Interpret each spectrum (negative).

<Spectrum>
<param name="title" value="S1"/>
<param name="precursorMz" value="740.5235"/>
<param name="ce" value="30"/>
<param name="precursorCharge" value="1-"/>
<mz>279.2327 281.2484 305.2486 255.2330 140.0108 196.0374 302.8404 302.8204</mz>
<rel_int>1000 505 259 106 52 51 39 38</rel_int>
<assignment>"C18H31O2-" "C18H33O2-" "C20H33O2-" "C16H31O2-" "C2H7NO4P-" "C5H11NO5P-" "" ""</assignment>
</Spectrum>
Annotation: phosphatidylethanolamine; PE 18:1_18:2; C41H76NO8P; [M-H]-. RT = 11.9 min

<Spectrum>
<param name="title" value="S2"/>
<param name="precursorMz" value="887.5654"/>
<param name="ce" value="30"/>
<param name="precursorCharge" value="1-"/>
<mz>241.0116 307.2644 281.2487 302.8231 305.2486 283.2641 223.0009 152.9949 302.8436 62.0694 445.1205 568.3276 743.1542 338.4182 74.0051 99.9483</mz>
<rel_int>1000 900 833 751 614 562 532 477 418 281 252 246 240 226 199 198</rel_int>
<assignment>"C6H10O8P-" "C20H35O2-" "C18H33O2-" "" "C20H33O2-" "C18H35O2-" "C6H8O7P-" "C3H6O5P-" "" "" "" "" "" "" "" ""</assignment>
</Spectrum>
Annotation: [M-H]- of PI 38:3, C47H85O13P (rule-based lipid annotation). RT = 11.9 min

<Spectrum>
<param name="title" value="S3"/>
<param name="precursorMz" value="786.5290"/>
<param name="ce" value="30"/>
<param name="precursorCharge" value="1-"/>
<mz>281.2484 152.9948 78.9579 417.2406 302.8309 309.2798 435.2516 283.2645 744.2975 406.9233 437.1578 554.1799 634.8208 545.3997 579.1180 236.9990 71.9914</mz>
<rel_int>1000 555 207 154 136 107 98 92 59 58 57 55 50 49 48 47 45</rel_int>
<assignment>"C18H33O2-" "C3H6O5P-" "" "C21H38O6P-" "" "C20H37O2-" "C21H40O7P-" "C18H35O2-" "" "" "C18H30O10P-" "" "" "" "" "" ""</assignment>
</Spectrum>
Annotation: The ion is C42H77NO10P-. Class: Glycerophospholipids. (p = 1.00). RT = 11.8 min

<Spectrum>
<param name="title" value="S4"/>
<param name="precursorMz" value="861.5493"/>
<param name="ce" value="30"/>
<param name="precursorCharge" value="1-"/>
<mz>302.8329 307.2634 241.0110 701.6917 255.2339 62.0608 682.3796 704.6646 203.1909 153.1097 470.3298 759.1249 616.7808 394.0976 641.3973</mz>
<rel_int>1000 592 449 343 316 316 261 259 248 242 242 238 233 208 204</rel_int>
<assignment>"" "C20H35O2-" "C6H10O8P-" "" "" "" "" "" "" "" "" "" "" "C22H19O5P-•" ""</assignment>
</Spectrum>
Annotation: Level 3: PI 16:0_20:2 | C45H83O13P | [M-H]-. RT = 11.8 min

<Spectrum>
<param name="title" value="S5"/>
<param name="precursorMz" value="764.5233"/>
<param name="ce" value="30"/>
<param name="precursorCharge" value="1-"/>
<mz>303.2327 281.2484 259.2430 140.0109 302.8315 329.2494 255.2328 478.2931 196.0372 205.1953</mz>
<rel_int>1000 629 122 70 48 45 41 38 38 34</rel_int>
<assignment>"C20H31O2-" "C18H33O2-" "C19H31-" "C2H7NO4P-" "" "" "C16H31O2-" "" "" ""</assignment>
</Spectrum>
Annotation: PE 18:1_20:4, C43H76NO8P, [M-H]-; phosphatidylethanolamine by its class-specific fragments. RT = 11.5 min

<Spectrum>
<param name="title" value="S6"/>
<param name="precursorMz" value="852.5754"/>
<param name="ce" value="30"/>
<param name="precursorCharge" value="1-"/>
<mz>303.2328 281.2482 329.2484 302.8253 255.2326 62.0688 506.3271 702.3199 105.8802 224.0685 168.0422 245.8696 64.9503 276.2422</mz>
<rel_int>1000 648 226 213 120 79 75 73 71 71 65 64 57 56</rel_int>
<assignment>"C20H31O2-" "C18H33O2-" "C22H33O2-" "" "C16H31O2-" "" "" "" "" "C7H15NO5P-" "C4H11NO4P-" "" "" ""</assignment>
</Spectrum>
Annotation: [M+HCOO]- of PC 38:5, C46H82NO8P. (p = 0.94). RT = 11.5 min

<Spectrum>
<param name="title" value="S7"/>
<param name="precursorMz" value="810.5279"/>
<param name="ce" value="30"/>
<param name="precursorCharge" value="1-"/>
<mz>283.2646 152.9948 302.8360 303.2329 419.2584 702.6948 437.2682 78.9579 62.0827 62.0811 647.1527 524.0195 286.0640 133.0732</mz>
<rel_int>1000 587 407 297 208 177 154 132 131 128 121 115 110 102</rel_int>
<assignment>"C18H35O2-" "C3H6O5P-" "" "C20H31O2-" "C28H35O3-" "" "C28H37O4-" "" "" "" "" "" "C15H13NO3P-" ""</assignment>
</Spectrum>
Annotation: The ion is C44H77NO10P-. Class: Glycerophospholipids. (p = 0.96). RT = 12.1 min

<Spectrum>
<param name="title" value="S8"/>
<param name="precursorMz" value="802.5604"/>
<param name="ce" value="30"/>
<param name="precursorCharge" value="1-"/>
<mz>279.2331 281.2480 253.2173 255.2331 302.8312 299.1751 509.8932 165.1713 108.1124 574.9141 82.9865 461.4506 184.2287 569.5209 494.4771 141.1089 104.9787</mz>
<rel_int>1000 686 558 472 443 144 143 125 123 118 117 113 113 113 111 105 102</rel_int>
<assignment>"C18H31O2-" "C18H33O2-" "C16H29O2-" "C16H31O2-" "" "" "" "" "" "" "" "" "" "" "" "" ""</assignment>
</Spectrum>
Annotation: The ion is C43H81NO10P-. Class: Glycerophospholipids. (p = 0.98). RT = 12.3 min

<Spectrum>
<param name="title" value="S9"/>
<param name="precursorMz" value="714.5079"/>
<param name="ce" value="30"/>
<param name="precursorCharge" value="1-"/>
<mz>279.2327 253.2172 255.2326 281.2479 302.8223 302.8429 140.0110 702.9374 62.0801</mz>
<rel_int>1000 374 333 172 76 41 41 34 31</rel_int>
<assignment>"C18H31O2-" "C16H29O2-" "C16H31O2-" "C18H33O2-" "" "" "C2H7NO4P-" "" ""</assignment>
</Spectrum>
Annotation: phosphatidylethanolamine; PE 34:2; C39H74NO8P; [M-H]-. Only the total of carbons and double bonds is known. RT = 11.7 min

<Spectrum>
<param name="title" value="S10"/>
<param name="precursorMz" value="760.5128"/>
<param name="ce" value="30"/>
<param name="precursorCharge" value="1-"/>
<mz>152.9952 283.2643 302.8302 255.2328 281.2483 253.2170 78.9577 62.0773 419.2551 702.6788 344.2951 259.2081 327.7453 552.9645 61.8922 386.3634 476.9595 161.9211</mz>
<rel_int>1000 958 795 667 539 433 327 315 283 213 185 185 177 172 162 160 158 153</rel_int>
<assignment>"C3H6O5P-" "C18H35O2-" "" "C16H31O2-" "C18H33O2-" "C16H29O2-" "" "" "C21H40O6P-" "" "C23H38NO-" "" "" "" "" "C23H48NO3-" "" ""</assignment>
</Spectrum>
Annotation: The ion is C40H75NO10P-. Class: Glycerophospholipids. (p = 1.00). RT = 11.9 min

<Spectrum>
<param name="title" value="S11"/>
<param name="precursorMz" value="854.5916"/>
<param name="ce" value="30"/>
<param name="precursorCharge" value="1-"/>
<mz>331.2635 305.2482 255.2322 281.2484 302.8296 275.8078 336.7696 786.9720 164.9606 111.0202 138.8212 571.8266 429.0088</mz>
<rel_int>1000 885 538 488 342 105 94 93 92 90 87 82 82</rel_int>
<assignment>"C22H35O2-" "C20H33O2-" "C16H31O2-" "C18H33O2-" "" "" "" "" "" "" "" "" ""</assignment>
</Spectrum>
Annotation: Ion C47H85NO10P-, likely [M+HCOO]- of C46H84NO8P; structure open. Class: Glycerophospholipids. (p = 0.92). RT = 12.3 min

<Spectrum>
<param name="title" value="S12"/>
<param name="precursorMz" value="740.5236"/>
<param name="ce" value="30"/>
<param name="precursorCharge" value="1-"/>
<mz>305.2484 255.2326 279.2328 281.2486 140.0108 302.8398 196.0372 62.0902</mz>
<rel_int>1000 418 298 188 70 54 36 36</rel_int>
<assignment>"C20H33O2-" "C16H31O2-" "C18H31O2-" "C18H33O2-" "C2H7NO4P-" "" "" ""</assignment>
</Spectrum>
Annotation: phosphatidylethanolamine; PE 36:3; C41H76NO8P; [M-H]-. RT = 12.1 min

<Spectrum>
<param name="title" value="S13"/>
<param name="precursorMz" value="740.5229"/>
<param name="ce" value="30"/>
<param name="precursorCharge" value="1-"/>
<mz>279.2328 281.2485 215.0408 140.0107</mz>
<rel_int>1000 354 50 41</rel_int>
<assignment>"C18H31O2-" "C18H33O2-" "" "C2H7NO4P-"</assignment>
</Spectrum>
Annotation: Head-group and chain ions give phosphatidylethanolamine: PE 18:1_18:2, C41H76NO8P, [M-H]-. RT = 11.5 min

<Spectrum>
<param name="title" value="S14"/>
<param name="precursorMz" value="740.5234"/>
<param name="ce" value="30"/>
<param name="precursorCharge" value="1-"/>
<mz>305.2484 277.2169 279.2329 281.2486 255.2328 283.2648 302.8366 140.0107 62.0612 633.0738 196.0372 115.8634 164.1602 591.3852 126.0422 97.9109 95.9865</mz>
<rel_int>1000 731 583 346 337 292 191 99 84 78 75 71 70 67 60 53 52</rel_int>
<assignment>"C20H33O2-" "C18H29O2-" "C18H31O2-" "C18H33O2-" "C16H31O2-" "C18H35O2-" "" "C2H7NO4P-" "C2H8NO-" "" "C5H11NO5P-" "" "" "" "" "" ""</assignment>
</Spectrum>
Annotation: Fragments are those of a phosphatidylethanolamine. Mass fits PE 36:3, C41H76NO8P, as [M-H]-. Only the total of carbons and double bonds is known. RT = 12.2 min

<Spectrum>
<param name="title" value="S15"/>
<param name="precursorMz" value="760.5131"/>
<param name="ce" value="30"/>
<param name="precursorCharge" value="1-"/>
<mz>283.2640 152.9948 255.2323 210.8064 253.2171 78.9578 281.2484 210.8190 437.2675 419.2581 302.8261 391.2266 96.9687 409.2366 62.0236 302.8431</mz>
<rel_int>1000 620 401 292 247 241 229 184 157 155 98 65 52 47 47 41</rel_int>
<assignment>"C18H35O2-" "C3H6O5P-" "C16H31O2-" "" "C16H29O2-" "" "C18H33O2-" "" "C21H42O7P-" "" "" "C26H31O3-" "H2O4P-" "C19H38O7P-" "" ""</assignment>
</Spectrum>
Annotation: The ion is C40H75NO10P-. Class: Glycerophospholipids. (p = 1.00). RT = 11.8 min

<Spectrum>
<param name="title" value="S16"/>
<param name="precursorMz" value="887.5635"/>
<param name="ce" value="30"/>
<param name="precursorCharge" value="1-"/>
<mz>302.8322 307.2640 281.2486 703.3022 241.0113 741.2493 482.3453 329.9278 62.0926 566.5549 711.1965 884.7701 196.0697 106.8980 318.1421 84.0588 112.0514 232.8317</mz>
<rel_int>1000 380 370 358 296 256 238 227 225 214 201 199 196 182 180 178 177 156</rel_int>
<assignment>"" "C20H35O2-" "C18H33O2-" "" "C6H10O8P-" "" "" "" "" "" "" "" "" "" "" "" "" ""</assignment>
</Spectrum>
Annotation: phosphatidylinositol; PI 18:1_20:2; C47H85O13P; [M-H]-. RT = 11.8 min

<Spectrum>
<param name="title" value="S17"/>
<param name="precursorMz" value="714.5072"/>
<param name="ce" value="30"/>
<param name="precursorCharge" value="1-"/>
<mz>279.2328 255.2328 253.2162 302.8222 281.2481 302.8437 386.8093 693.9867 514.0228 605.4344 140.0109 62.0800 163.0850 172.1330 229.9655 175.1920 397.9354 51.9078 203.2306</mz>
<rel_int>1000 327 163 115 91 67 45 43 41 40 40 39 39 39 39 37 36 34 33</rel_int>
<assignment>"C18H31O2-" "C16H31O2-" "C16H29O2-" "" "C18H33O2-" "" "" "" "" "" "" "" "" "" "" "" "" "" ""</assignment>
</Spectrum>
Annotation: Fragments are those of a phosphatidylethanolamine. Mass fits PE 16:0_18:2, C39H74NO8P, as [M-H]-. RT = 11.9 min

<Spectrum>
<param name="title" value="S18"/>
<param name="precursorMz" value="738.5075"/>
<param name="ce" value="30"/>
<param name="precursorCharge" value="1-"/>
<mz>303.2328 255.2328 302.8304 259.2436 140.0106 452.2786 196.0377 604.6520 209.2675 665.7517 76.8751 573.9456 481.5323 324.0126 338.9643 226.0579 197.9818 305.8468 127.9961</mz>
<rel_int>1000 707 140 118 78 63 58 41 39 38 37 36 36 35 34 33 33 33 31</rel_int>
<assignment>"C20H31O2-" "C16H31O2-" "" "C19H31-" "" "C21H43NO7P-" "C5H11NO5P-" "" "" "" "" "" "" "" "" "" "" "" ""</assignment>
</Spectrum>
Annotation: Fragments are those of a phosphatidylethanolamine. Mass fits PE 16:0_20:4, C41H74NO8P, as [M-H]-. RT = 11.5 min

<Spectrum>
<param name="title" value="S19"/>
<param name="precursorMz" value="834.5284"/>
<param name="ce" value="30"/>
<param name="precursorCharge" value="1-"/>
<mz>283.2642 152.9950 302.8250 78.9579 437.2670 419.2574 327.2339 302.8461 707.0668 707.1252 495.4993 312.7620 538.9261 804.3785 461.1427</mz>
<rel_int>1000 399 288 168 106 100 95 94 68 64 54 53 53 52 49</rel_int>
<assignment>"C18H35O2-" "C3H6O5P-" "" "" "C21H42O7P-" "C21H40O6P-" "" "" "" "" "" "" "" "" ""</assignment>
</Spectrum>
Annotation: Ion C46H77NO10P-, likely [M-H]- of C46H78NO10P; structure open. Class: Glycerophospholipids. (p = 0.94). RT = 11.6 min

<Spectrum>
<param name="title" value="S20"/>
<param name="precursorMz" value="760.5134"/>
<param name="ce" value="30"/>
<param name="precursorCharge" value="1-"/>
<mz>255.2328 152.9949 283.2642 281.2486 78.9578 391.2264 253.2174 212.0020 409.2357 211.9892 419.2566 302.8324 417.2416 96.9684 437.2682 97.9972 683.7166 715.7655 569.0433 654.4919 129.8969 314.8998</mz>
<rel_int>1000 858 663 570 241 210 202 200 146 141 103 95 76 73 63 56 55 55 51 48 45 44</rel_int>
<assignment>"C16H31O2-" "C3H6O5P-" "C18H35O2-" "C18H33O2-" "" "C26H31O3-" "C16H29O2-" "" "C19H38O7P-" "" "C21H40O6P-" "" "C21H38O6P-" "" "C21H42O7P-" "" "" "" "" "" "" ""</assignment>
</Spectrum>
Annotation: The ion is C40H75NO10P-. Class: Glycerophospholipids. (p = 1.00). RT = 11.6 min

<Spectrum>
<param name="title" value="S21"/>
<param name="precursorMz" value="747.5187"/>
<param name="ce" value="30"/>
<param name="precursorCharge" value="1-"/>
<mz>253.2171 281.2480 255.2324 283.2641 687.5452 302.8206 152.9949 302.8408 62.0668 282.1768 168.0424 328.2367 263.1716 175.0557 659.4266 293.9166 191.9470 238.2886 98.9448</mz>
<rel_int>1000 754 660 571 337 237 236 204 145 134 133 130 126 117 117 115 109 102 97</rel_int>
<assignment>"C16H29O2-" "C18H33O2-" "C16H31O2-" "C18H35O2-" "" "" "C3H6O5P-" "" "" "" "C8H8O4-•" "" "" "" "C35H64O9P-" "" "C4HO7P-•" "" ""</assignment>
</Spectrum>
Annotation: Fragments are those of a phosphatidylglycerol (or its isomer BMP). Mass fits PG 34:1, C40H77O10P, as [M-H]-. Only the total of carbons and double bonds is known. RT = 11.7 min

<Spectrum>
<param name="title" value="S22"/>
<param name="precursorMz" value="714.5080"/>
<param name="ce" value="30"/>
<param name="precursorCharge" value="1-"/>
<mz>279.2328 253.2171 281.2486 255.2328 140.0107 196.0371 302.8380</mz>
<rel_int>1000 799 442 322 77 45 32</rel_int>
<assignment>"C18H31O2-" "C16H29O2-" "C18H33O2-" "C16H31O2-" "C2H7NO4P-" "C5H11NO5P-" ""</assignment>
</Spectrum>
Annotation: [M-H]- of PE 34:2, C39H74NO8P (rule-based lipid annotation). RT = 11.5 min

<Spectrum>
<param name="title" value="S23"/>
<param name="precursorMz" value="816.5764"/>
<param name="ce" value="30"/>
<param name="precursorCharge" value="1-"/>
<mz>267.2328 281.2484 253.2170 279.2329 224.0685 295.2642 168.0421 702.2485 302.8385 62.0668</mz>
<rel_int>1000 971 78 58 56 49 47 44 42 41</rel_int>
<assignment>"C17H31O2-" "C18H33O2-" "C16H29O2-" "C18H31O2-" "C7H15NO5P-" "C19H35O2-" "C4H11NO4P-" "" "" ""</assignment>
</Spectrum>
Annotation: Ion C44H83NO10P-, likely [M+HCOO]- of C43H82NO8P; structure open. Class: Glycerophospholipids. (p = 0.94). RT = 11.9 min

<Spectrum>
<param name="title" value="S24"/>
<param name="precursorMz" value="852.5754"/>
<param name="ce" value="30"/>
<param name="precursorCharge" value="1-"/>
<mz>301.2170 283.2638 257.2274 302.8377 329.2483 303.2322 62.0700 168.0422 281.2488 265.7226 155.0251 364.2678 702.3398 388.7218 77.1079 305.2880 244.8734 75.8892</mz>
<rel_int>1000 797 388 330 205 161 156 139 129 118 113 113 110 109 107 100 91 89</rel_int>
<assignment>"C20H29O2-" "C18H35O2-" "C19H29-" "" "C22H33O2-" "C20H31O2-" "" "C4H11NO4P-" "C18H33O2-" "" "" "" "" "" "" "" "" ""</assignment>
</Spectrum>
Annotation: [M+HCOO]- of PC 38:5, C46H82NO8P. (p = 1.00). RT = 12.0 min

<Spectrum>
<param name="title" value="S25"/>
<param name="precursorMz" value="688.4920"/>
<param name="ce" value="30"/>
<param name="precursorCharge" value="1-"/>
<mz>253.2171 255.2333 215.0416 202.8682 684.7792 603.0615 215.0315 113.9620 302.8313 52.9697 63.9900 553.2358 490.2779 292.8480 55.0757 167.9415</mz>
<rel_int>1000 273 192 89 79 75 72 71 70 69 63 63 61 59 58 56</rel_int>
<assignment>"C16H29O2-" "C16H31O2-" "" "" "" "" "C5H12O7P-" "" "" "" "" "" "" "" "" ""</assignment>
</Spectrum>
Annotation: Ion C37H71NO8P-, likely [M-H]- of C37H72NO8P; structure open. Class: Glycerophospholipids. (p = 1.00). RT = 11.5 min

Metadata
Mass spectrometer: Thermo Q Exactive HF-X Orbitrap
This injection: run type: pooled QC; method: data-dependent MS2, negative mode; material: Hep3B Cells; chromatography: Reversed phase; Thermo Accucore C30 (150 x 2.1mm,2.6um)
Project: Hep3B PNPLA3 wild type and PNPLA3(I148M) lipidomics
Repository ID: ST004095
